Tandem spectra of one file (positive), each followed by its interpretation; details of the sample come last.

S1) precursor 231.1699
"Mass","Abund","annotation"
"84.074","11",""
"86.095","100","C5H12N+"
"119.069","18","C5H11O3+"
"129.100","9",""
"158.988","5",""
"165.065","7",""
"167.952","8",""
"177.064","13",""
"185.095","6",""
"185.160","8",""
"212.949","7",""
"223.083","8",""
Interpretation: C11H23N2O3+; most likely C11H22N2O3 as [M+H]+. No structure assigned. Likely class: Carboxylic acids and derivatives. Confidence 0.92. Eluted at 0.7 min.

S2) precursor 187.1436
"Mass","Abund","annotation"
"86.095","43",""
"87.098","3",""
"102.052","4",""
"105.933","4",""
"114.092","3","C6H12NO+ (piece *CCCCNC(C)=O)"
"121.965","3",""
"123.943","4",""
"128.020","4",""
"128.106","59","C7H14NO+ (piece *CCCCCNC(C)=O)"
"129.112","4",""
"129.126","5",""
"137.008","3",""
"140.005","3",""
"144.887","4",""
"145.074","3",""
"145.133","100","C7H17N2O+ (loss of C2H2O)"
"146.136","8",""
"149.079","4",""
"159.101","3",""
"159.969","4",""
"169.131","15",""
"187.144","90","C9H19N2O2+ precursor"
Interpretation: N-(5-acetamidopentyl)acetamide, C9H18N2O2, [M+H]+, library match (level 2). SMILES CC(=O)NCCCCCNC(C)=O. Belongs to Organic acids and derivatives > Carboxylic acids and derivatives. Eluted at 0.7 min.

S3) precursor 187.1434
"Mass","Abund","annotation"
"81.070","3",""
"86.096","40","C5H12N+"
"87.098","5",""
"102.971","4",""
"105.936","5",""
"112.072","3",""
"116.984","3",""
"126.931","2",""
"127.975","3",""
"128.107","91","C7H14NO+ (piece *CCCCCNC(C)=O)"
"134.940","6",""
"141.964","5",""
"144.993","3",""
"145.134","100","C7H17N2O+ (loss of C2H2O)"
"146.136","10",""
"150.054","5",""
"169.132","8","C9H17N2O+ (loss of H2O)"
"169.149","5",""
"170.063","6",""
"187.143","85","C9H19N2O2+ precursor"
Interpretation: N-(5-acetamidopentyl)acetamide, CC(=O)NCCCCCNC(C)=O; C9H18N2O2, [M+H]+. No standard was run. Likely class: Carboxylic acids and derivatives. Confidence 0.97. Eluted at 0.8 min.
Structure candidates for C9H18N2O2 [M+H]+, most likely first: N-(5-acetamidopentyl)acetamide, CC(=O)NCCCCCNC(C)=O: 0.97 | other: 0.03

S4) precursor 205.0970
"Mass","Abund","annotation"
"115.052","4",""
"117.040","1",""
"117.067","2",""
"118.064","14","C8H8N+ (loss of C3H5NO2)"
"130.062","4",""
"131.064","2",""
"132.078","8",""
"133.085","1",""
"141.007","1",""
"142.062","4",""
"143.068","1",""
"143.085","2",""
"144.081","13","C10H10N+ (loss of CH3NO2)"
"146.061","17",""
"147.061","2",""
"158.083","2",""
"159.090","2","C10H11N2+ (loss of CH2O2)"
"160.093","1",""
"170.061","2",""
"188.070","100","C11H10NO2+ (loss of NH3)"
"189.073","15",""
"190.078","1",""
Interpretation: Level 2: Tryptophan | C11H12N2O2 | [M+H]+ | NC(Cc1c[nH]c2ccccc12)C(=O)O Could also be O=C(O)CNCc1c[nH]c2ccccc12. Class: Organoheterocyclic compounds / Indoles and derivatives. Eluted at 0.9 min.

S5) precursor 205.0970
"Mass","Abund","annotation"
"84.081","2",""
"91.052","3",""
"115.057","7",""
"117.061","4",""
"118.062","14",""
"129.955","2",""
"130.061","2",""
"131.070","2",""
"132.078","7",""
"142.061","4",""
"143.074","7",""
"144.079","17","C10H10N+ (loss of CH3NO2)"
"145.084","3",""
"146.059","34","C9H8NO+ (loss of C2H5NO)"
"147.063","4",""
"159.090","9",""
"160.101","2",""
"163.007","2",""
"170.058","3",""
"188.070","100","C11H10NO2+ (loss of NH3)"
"189.071","19",""
"205.095","5","C11H13N2O2+ precursor"
Interpretation: C11H12N2O2, seen as [M+H]+. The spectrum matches Tryptophan, NC(Cc1c[nH]c2ccccc12)C(=O)O (MSI level 2). (Organoheterocyclic compounds > Indoles and derivatives). Eluted at 0.9 min.

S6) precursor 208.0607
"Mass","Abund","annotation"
"134.062","3",""
"135.067","3",""
"145.047","3",""
"148.042","2",""
"162.054","100","C9H8NO2+ (loss of CH2O2)"
"163.062","5",""
"163.178","2",""
"164.046","4",""
"179.114","2",""
"181.952","4",""
"190.050","21","C10H8NO3+ (loss of H2O)"
"190.126","4",""
"191.050","3",""
"192.100","4",""
"195.041","4",""
"197.013","2",""
"198.032","2",""
"208.060","17","C10H10NO4+ precursor"
Interpretation: C10H10NO4+; most likely C10H9NO4 as [M+H]+. No structure assigned. Confidence 0.95. Eluted at 1.5 min.
Structure candidates for C10H9NO4 [M+H]+, most likely first: 2-(6-hydroxy-2-oxo-1,3-dihydroindol-3-yl)acetic acid, O=C(O)CC1C(=O)Nc2cc(O)ccc21: 0.08 | 2-(7-hydroxy-2-oxo-1,3-dihydroindol-3-yl)acetic acid, O=C(O)CC1C(=O)Nc2c(O)cccc21: 0.07 | 2-(5-hydroxy-2-oxo-1,3-dihydroindol-3-yl)acetic acid, O=C(O)CC1C(=O)Nc2ccc(O)cc21 (in silico): 0.05 | other: 0.80

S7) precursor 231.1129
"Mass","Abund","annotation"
"105.069","6","C8H9+"
"112.998","6",""
"116.057","7",""
"118.070","7",""
"130.065","16","C9H8N+"
"143.082","10","C6H11N2O2+ (loss of C7H4)"
"144.074","7",""
"146.051","7",""
"154.055","9",""
"155.067","11",""
"157.088","13","C11H11N+•"
"157.105","8",""
"158.096","100","C11H12N+ (loss of C2H3NO2)"
"159.097","14",""
"167.070","18",""
"168.086","7",""
"172.076","8",""
"179.111","10",""
"182.033","6",""
"188.069","7",""
"195.102","8",""
"214.086","65",""
Interpretation: Ion formula C13H15N2O2+; adduct and structure open. Confidence 0.98. Eluted at 1.9 min.
Structure candidates for C13H14N2O2 [M+H]+, most likely first: Tetrahydroharman-3-carboxylic acid, CC1NC(C(=O)O)Cc2c1[nH]c1ccccc21: 0.14 | other: 0.86

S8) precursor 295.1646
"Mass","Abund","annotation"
"91.051","10",""
"114.103","8",""
"119.048","14","C8H7O+"
"121.066","10",""
"130.084","14",""
"131.120","6",""
"136.075","100","C8H10NO+"
"137.055","7","C3H9N2O4+"
"137.076","9",""
"147.050","8",""
"150.073","9",""
"171.043","7",""
"175.116","9",""
"176.068","9",""
"200.147","6",""
"210.953","7",""
"219.015","8",""
"219.075","7",""
"220.981","6",""
"242.155","8",""
"278.135","7",""
"278.161","7",""
Interpretation: C15H23N2O4+; most likely C15H22N2O4 as [M+H]+. No structure assigned. Likely class: Carboxylic acids and derivatives. Confidence 0.97. Eluted at 2.0 min.
Structure candidates for C15H22N2O4 [M+H]+, most likely first: H-Tyr-Leu-OH, CC(C)CC(NC(=O)C(N)Cc1ccc(O)cc1)C(=O)O: 0.10 | CCCCC(NC(=O)C(N)Cc1ccc(O)cc1)C(=O)O: 0.08 | H-Tyr-Ile-OH, CCC(C)C(NC(=O)C(N)Cc1ccc(O)cc1)C(=O)O: 0.04 | other: 0.78

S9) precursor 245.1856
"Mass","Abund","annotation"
"86.096","100","C5H12N+"
"145.066","9",""
"170.085","9",""
"183.123","19",""
"203.997","7",""
"204.120","8",""
"214.085","7",""
"219.052","12",""
"219.150","7",""
"245.187","22","C12H25N2O3+ precursor"
Interpretation: C12H25N2O3+; most likely C12H24N2O3 as [M+H]+. No structure assigned. Likely class: Carboxylic acids and derivatives. Confidence 0.94. Eluted at 2.2 min.
Structure candidates for C12H24N2O3 [M+H]+, most likely first: Leucylleucine, CC(C)CC(N)C(=O)NC(CC(C)C)C(=O)O: 0.30 | H-Leu-Ile-OH, CCC(C)C(NC(=O)C(N)CC(C)C)C(=O)O: 0.04 | 2-(2-aminohexanoylamino)-4-methylpentanoic acid, CCCCC(N)C(=O)NC(CC(C)C)C(=O)O: 0.04 | H-Ile-Leu-OH, CCC(C)C(N)C(=O)NC(CC(C)C)C(=O)O: 0.04 | other: 0.58

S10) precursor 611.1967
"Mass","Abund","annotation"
"85.028","16","C4H5O2+"
"86.095","3",""
"129.054","14","C6H9O3+"
"147.064","8","C6H11O4+"
"153.018","17","C7H5O4+"
"177.057","7",""
"179.033","2","C9H7O4+"
"181.050","2",""
"195.029","3",""
"263.057","4",""
"281.063","3","C13H13O7+"
"303.085","100","C16H15O6+"
"304.091","11",""
"305.090","5",""
"345.100","7","C11H21O12+"
"369.096","3","C20H17O7+"
"413.128","6","C15H25O13+"
"414.129","2",""
"431.133","4",""
"449.145","4",""
"465.143","6",""
"609.319","2",""
Interpretation: Tentative: Hesperidin (C28H34O15, [M+H]+), COc1ccc(C2CC(=O)c3c(O)cc(OC4OC(COC5OC(C)C(O)C(O)C5O)C(O)C(O)C4O)cc3O2)cc1O, or a close isomer. Ambiguous: 7-[(2-O-alpha-L-Rhamnopyranosyl-beta-D-glucopyranosyl)oxy]-4',5-dihydroxy-3'-methoxyflavanone (COc1cc(C2CC(=O)c3c(O)cc(OC4OC(CO)C(O)C(O)C4OC4OC(C)C(O)C(O)C4O)cc3O2)ccc1O) fits too. Belongs to Flavonoids. Eluted at 2.7 min.

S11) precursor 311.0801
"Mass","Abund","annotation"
"85.027","5",""
"92.047","16",""
"93.054","3","C3H9O3+"
"95.083","3",""
"108.043","33","C6H6NO+"
"110.036","3",""
"124.054","2",""
"126.066","4","C5H8N3O+"
"141.052","3",""
"154.061","4","C6H8N3O2+"
"155.069","4","C8H11O3+"
"156.010","26",""
"156.076","77","C6H10N3O2+"
"157.018","2",""
"157.081","4",""
"173.057","9","C9H7N3O+•"
"218.022","5","C6H8N3O4S+ (loss of C6H7N)"
"230.082","7",""
"238.072","2",""
"245.102","8","C12H13N4O2+ (loss of H2O2S)"
"246.102","2",""
"311.080","100","C12H15N4O4S+ precursor"
Interpretation: [M+H]+ of C12H14N4O4S. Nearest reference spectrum Sulfadimethoxine, COc1cc(NS(=O)(=O)c2ccc(N)cc2)nc(OC)n1; the fit is partial, so an isomer is as likely. Alternative with the same formula: Sulfadoxine (COc1ncnc(NS(=O)(=O)c2ccc(N)cc2)c1OC). (Benzene and substituted derivatives). Eluted at 2.9 min.

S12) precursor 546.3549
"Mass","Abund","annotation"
"110.071","24","C5H8N3+"
"125.073","3",""
"133.100","3",""
"143.082","3",""
"156.076","50","C6H10N3O2+"
"157.079","3",""
"185.138","3",""
"205.047","2",""
"227.122","2",""
"241.159","3",""
"273.190","3",""
"295.212","3",""
"337.249","10","C22H31N3+•"
"338.260","3",""
"343.690","3",""
"355.259","3",""
"448.326","3",""
"492.318","7","C30H42N3O3+ (loss of 3 H2O)"
"510.332","7","C30H44N3O4+ (loss of 2 H2O)"
"511.334","5",""
"528.338","8",""
"546.353","100","C30H48N3O6+ precursor"
Interpretation: Tentative: His-CA (C30H47N3O6, [M+H]+), CC(CCC(=O)NC(Cc1c[nH]cn1)C(=O)O)C1CCC2C3C(O)CC4CC(O)CCC4(C)C3CC(O)C12C, or a close isomer. Alternative with the same formula: His-bMCA (CC(CCC(=O)NC(Cc1c[nH]cn1)C(=O)O)C1CCC2C3C(O)C(O)C4CC(O)CCC4(C)C3CCC12C). Eluted at 2.9 min.

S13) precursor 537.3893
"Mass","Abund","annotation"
"84.079","12",""
"121.101","4","C9H13+"
"129.102","14","C6H13N2O+"
"130.085","11","C6H12NO2+"
"131.086","5",""
"145.100","6","C11H13+"
"147.113","13","C6H15N2O2+"
"157.099","9",""
"159.113","5",""
"183.116","4","C14H15+"
"199.147","4","C15H19+"
"211.148","4","C16H19+"
"213.161","4",""
"223.146","5",""
"227.143","6",""
"227.180","4",""
"237.159","4","C13H21N2O2+"
"337.248","8","C19H33N2O3+"
"483.360","5",""
"501.364","4",""
"519.379","12",""
"537.390","100","C30H53N2O6+ precursor"
Interpretation: Ion formula C30H53N2O6+; adduct and structure open. Likely class: Steroids and steroid derivatives. Confidence 0.98. Eluted at 2.9 min.
Structure candidates for C30H52N2O6 [M+H]+, most likely first: Lys-CA, CC(CCC(=O)NC(CCCCN)C(=O)O)C1CCC2C3C(O)CC4CC(O)CCC4(C)C3CC(O)C12C: 0.20 | CC(CCC(=O)NCCCCC(N)C(=O)O)C1CCC2C3C(O)C(O)C4CC(O)CCC4(C)C3CCC12C (in silico): 0.06 | Lys-bMCA, CC(CCC(=O)NC(CCCCN)C(=O)O)C1CCC2C3C(O)C(O)C4CC(O)CCC4(C)C3CCC12C (in silico): 0.04 | other: 0.70

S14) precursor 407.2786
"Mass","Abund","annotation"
"145.100","4","C11H13+"
"159.116","4",""
"161.132","3",""
"197.131","6","C15H17+"
"199.148","4",""
"213.163","13","C16H21+"
"231.173","6","C16H23O+"
"243.138","9",""
"307.241","23","C23H31+"
"308.245","5",""
"325.252","27","C23H33O+ (loss of CH6O4)"
"326.255","5",""
"335.236","17","C24H31O+ (loss of H8O4)"
"336.239","5",""
"343.263","5",""
"353.247","100","C24H33O2+ (loss of 3 H2O)"
"354.250","21",""
"371.257","51","C24H35O3+ (loss of 2 H2O)"
"372.261","12",""
"389.269","34",""
"390.271","8",""
"407.276","4","C24H39O5+ precursor"
Interpretation: Ion formula C24H39O5+; adduct and structure open. Likely class: Steroids and steroid derivatives. Confidence 1.00. Eluted at 3.0 min.

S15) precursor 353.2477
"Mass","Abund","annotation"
"128.061","20","C10H8+•"
"143.084","57","C11H11+"
"145.100","31","C11H13+"
"155.086","23","C12H11+"
"157.101","27","C12H13+"
"169.100","33","C13H13+"
"170.106","31",""
"181.099","20",""
"183.118","30",""
"185.132","18","C14H17+"
"196.124","16","C15H16+•"
"209.133","18",""
"225.165","25",""
"227.143","16","C16H19O+"
"245.154","48",""
"253.155","22",""
"271.168","65","C18H23O2+ (loss of C6H10)"
"297.185","16",""
"317.226","18","C24H29+ (loss of 2 H2O)"
"335.236","36","C24H31O+ (loss of H2O)"
"336.244","15","C24H32O+•"
"353.248","100","C24H33O2+ precursor"
Interpretation: Ion formula C24H33O2+; adduct and structure open. Likely class: Steroids and steroid derivatives. Confidence 1.00. Eluted at 3.3 min.

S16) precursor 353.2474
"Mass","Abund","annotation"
"128.061","16","C10H8+•"
"143.085","32","C11H11+"
"145.100","28","C11H13+"
"155.085","21","C12H11+"
"157.101","26","C12H13+"
"169.100","22","C13H13+"
"181.102","21",""
"183.116","21","C14H15+"
"185.132","26","C14H17+"
"196.124","20","C15H16+•"
"197.131","20","C15H17+"
"209.131","20","C16H17+"
"225.164","16",""
"235.147","21","C18H19+"
"245.154","51",""
"246.159","17",""
"253.161","18",""
"271.167","51","C18H23O2+ (loss of C6H10)"
"285.185","15",""
"297.180","15",""
"335.237","38",""
"353.248","100","C24H33O2+ precursor"
Interpretation: Ion formula C24H33O2+; adduct and structure open. Likely class: Steroids and steroid derivatives. Confidence 1.00. Eluted at 3.3 min.

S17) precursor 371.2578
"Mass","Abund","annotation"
"81.069","10","C6H9+"
"93.069","9","C7H9+"
"105.069","7","C8H9+"
"111.078","7",""
"131.085","7","C10H11+"
"133.103","9",""
"143.084","16","C11H11+"
"147.075","8",""
"157.097","9",""
"169.100","12","C13H13+"
"175.111","7","C12H15O+"
"183.116","16","C14H15+"
"193.123","9",""
"227.142","10","C16H19O+"
"299.198","7",""
"311.199","8","C21H27O2+ (loss of C3H8O)"
"317.225","7","C24H29+ (loss of 3 H2O)"
"335.236","47","C24H31O+ (loss of 2 H2O)"
"336.240","16",""
"353.246","100","C24H33O2+ (loss of H2O)"
"354.248","22",""
"371.257","77","C24H35O3+ precursor"
Interpretation: Ion formula C24H35O3+; adduct and structure open. Confidence 1.00. Eluted at 3.3 min.

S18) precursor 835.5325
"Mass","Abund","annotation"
"353.248","2",""
"354.251","2",""
"371.256","1",""
"407.279","2",""
"408.240","1",""
"408.284","2",""
"427.246","20","C26H35O5+"
"428.249","6",""
"429.261","100","C26H37O5+"
"430.264","25",""
"431.266","3",""
"445.223","1",""
"447.271","4",""
"448.272","1",""
"463.237","2",""
"628.373","2",""
"628.883","2",""
"629.388","5",""
"629.890","4",""
"630.392","2",""
"833.506","1",""
"835.528","3","C48H76NaO10+ precursor"
Interpretation: Ion formula C48H76NaO10+; adduct and structure open. Likely class: Steroids and steroid derivatives. Confidence 1.00. Eluted at 3.3 min.

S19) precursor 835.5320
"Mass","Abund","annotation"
"243.141","1",""
"353.247","3",""
"354.246","2",""
"389.269","1",""
"407.281","3",""
"408.284","3",""
"427.245","60","C26H35O5+"
"428.250","17",""
"429.260","100",""
"430.264","27",""
"431.270","6",""
"443.210","1",""
"445.259","2",""
"447.276","2",""
"463.238","1",""
"628.375","3",""
"628.881","1",""
"629.383","4",""
"629.883","2",""
"630.382","2",""
"833.512","3",""
"835.533","4","C48H76NaO10+ precursor"
Interpretation: Ion formula C48H76NaO10+; adduct and structure open. Likely class: Steroids and steroid derivatives. Confidence 1.00. Eluted at 3.3 min.

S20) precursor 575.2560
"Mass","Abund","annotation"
"235.078","6",""
"238.101","8","C16H13FN+"
"248.085","6",""
"249.093","11","C17H12FN+•"
"250.102","61","C17H13FN+"
"251.105","9",""
"262.100","7",""
"276.119","25",""
"277.123","8",""
"292.151","11",""
"302.138","4",""
"306.129","6",""
"328.082","7",""
"329.089","9",""
"362.152","6",""
"380.166","5",""
"440.224","100",""
"441.228","23",""
"449.147","6",""
"466.198","11","C30H28NO4+"
"573.222","19",""
"575.253","33","C33H36FN2O6+ precursor"
Interpretation: [M+H]+ of C33H35FN2O6: para-Hydroxyatorvastatin, CC(C)c1c(C(=O)Nc2ccc(O)cc2)c(-c2ccccc2)c(-c2ccc(F)cc2)n1CCC(O)CC(O)CC(=O)O, or an isomer much like it. Likely class: Pyrroles. Confidence 0.91. Eluted at 3.3 min.
Structure candidates for C33H35FN2O6 [M+H]+, most likely first: para-Hydroxyatorvastatin, CC(C)c1c(C(=O)Nc2ccc(O)cc2)c(-c2ccccc2)c(-c2ccc(F)cc2)n1CCC(O)CC(O)CC(=O)O: 0.48 | ortho-Hydroxyatorvastatin, CC(C)c1c(C(=O)Nc2ccccc2O)c(-c2ccccc2)c(-c2ccc(F)cc2)n1CCC(O)CC(O)CC(=O)O: 0.35 | CC(C)c1c(C(=O)Nc2cccc(O)c2)c(-c2ccccc2)c(-c2ccc(F)cc2)n1CCC(O)CC(O)CC(=O)O: 0.04 | other: 0.13

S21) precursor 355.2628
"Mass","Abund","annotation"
"95.085","7","C7H11+"
"105.069","7","C8H9+"
"107.085","9","C8H11+"
"119.084","16","C9H11+"
"131.085","7","C10H11+"
"133.101","9","C10H13+"
"145.101","10","C11H13+"
"147.117","8","C11H15+"
"157.102","10",""
"159.116","13","C12H15+"
"161.132","5","C12H17+"
"171.115","6",""
"173.130","7",""
"199.147","9","C15H19+"
"211.148","7","C16H19+"
"213.164","11","C16H21+"
"227.178","6","C17H23+"
"239.178","6","C18H23+"
"245.152","7","C16H21O2+"
"247.169","6","C16H23O2+"
"261.185","6",""
"355.263","100","C24H35O2+ precursor"
Interpretation: C24H35O2+; most likely C24H38O4 as [M+H-2H2O]+. No structure assigned. Likely class: Steroids and steroid derivatives. Confidence 0.99. Eluted at 3.5 min.
Structure candidates for C24H38O4 [M+H-2H2O]+, most likely first: Apocholic acid, CC(CCC(=O)O)C1CCC2=C3CCC4CC(O)CCC4(C)C3CC(O)C21C: 0.22 | CC(CCC(=O)O)C1CCC2C3C(O)CC4CCC=CC4(C)C3CC(O)C12C: 0.22 | other: 0.56

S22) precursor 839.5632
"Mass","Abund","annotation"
"355.263","16","C24H35O2+"
"356.267","9",""
"357.267","2",""
"373.276","5",""
"374.278","3",""
"411.221","3",""
"426.318","3",""
"427.324","3",""
"429.254","3",""
"430.253","1",""
"431.276","100",""
"432.279","25",""
"433.279","3",""
"447.242","2",""
"449.286","7",""
"450.292","1",""
"465.253","4",""
"466.255","2",""
"632.409","3",""
"632.914","3",""
"633.411","2",""
"839.562","7","C48H80NaO10+ precursor"
Interpretation: Ion formula C48H80NaO10+; adduct and structure open. Likely class: Steroids and steroid derivatives. Confidence 1.00. Eluted at 3.5 min.

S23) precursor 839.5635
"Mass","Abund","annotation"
"201.162","1",""
"239.181","2",""
"254.203","1",""
"261.184","1",""
"355.262","12","C24H35O2+"
"356.266","10","C22H37NaO2+•"
"357.268","2",""
"373.270","5","C22H38NaO3+"
"374.277","5",""
"426.319","3",""
"427.327","4",""
"428.331","1",""
"429.260","4",""
"431.277","100","C26H39O5+"
"432.281","23",""
"433.282","3",""
"449.287","6","C26H41O6+"
"465.253","2",""
"632.402","1",""
"839.561","7","C48H80NaO10+ precursor"
Interpretation: Ion formula C48H80NaO10+; adduct and structure open. Likely class: Steroids and steroid derivatives. Confidence 1.00. Eluted at 3.5 min.

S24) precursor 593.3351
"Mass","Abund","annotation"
"120.080","3",""
"124.075","7","C7H10NO+"
"136.075","4",""
"138.091","1",""
"162.090","2",""
"164.070","6","C9H10NO2+"
"180.102","49","C10H14NO2+"
"181.105","5",""
"225.135","1",""
"285.155","1",""
"303.171","100","C20H21N3+•"
"304.174","19",""
"305.176","3",""
"343.167","9","C24H23O2+"
"344.171","5",""
"345.177","1",""
"357.279","2",""
"358.281","2",""
"468.250","15","C31H34NO3+"
"469.251","4",""
"591.317","1",""
"593.331","2","C33H45N4O6+ precursor"
Interpretation: C33H45N4O6+; most likely C33H44N4O6 as [M+H]+. No structure assigned. Likely class: Tetrapyrroles and derivatives. Confidence 0.99. Eluted at 3.6 min.
Structure candidates for C33H44N4O6 [M+H]+, most likely first: Urobilinogen, CCC1=C(C)C(Cc2[nH]c(Cc3[nH]c(CC4NC(=O)C(C)=C4CC)c(C)c3CCC(=O)O)c(CCC(=O)O)c2C)NC1=O: 0.47 | CCC1=C(C)C(Cc2[nH]c(Cc3[nH]c(CC4NC(=O)C(CC)=C4C)c(C)c3CCC(=O)O)c(CCC(=O)O)c2C)NC1=O: 0.14 | other: 0.39

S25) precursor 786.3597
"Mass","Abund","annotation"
"95.085","11","C7H11+"
"107.085","17","C8H11+"
"123.079","25","C8H11O+"
"133.098","12",""
"135.081","10",""
"145.100","10","C11H13+"
"147.115","18","C11H15+"
"151.073","29","C7H9N3O+•"
"153.088","9",""
"161.094","11","C9H11N3+•"
"163.110","33","C11H15O+"
"209.117","9","C12H17O3+"
"347.100","23","C20H15N2O4+"
"361.106","9","C22H17O5+"
"362.114","67","C22H18O5+•"
"363.117","15",""
"466.176","9",""
"752.317","8",""
"754.332","100","C42H48N3O10+ (loss of CH4O)"
"755.335","57",""
"756.336","10",""
"786.355","72","C43H52N3O11+ precursor"
Interpretation: C43H51N3O11, [M+H]+: Rifaximin or an isomer (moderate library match). COC1C=COC2(C)Oc3c(C)c(O)c4c(O)c(c5c(nc6cc(C)ccn65)c4c3C2=O)NC(=O)C(C)=CC=CC(C)C(O)C(C)C(O)C(C)C(OC(C)=O)C1C. Compound class: Phenylpropanoids and polyketides / Macrolactams. Eluted at 4.1 min.

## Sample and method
Sample origin: Homo sapiens
Mass spectrometer: maXis
Sample metadata: extract: methanol-water (1:1); clinical group: liver cirrhosis; material: feces; method: reverse phase C18, ESI positive, maXis II
Title: twin study
Keywords: fecal, NAFLD, twins
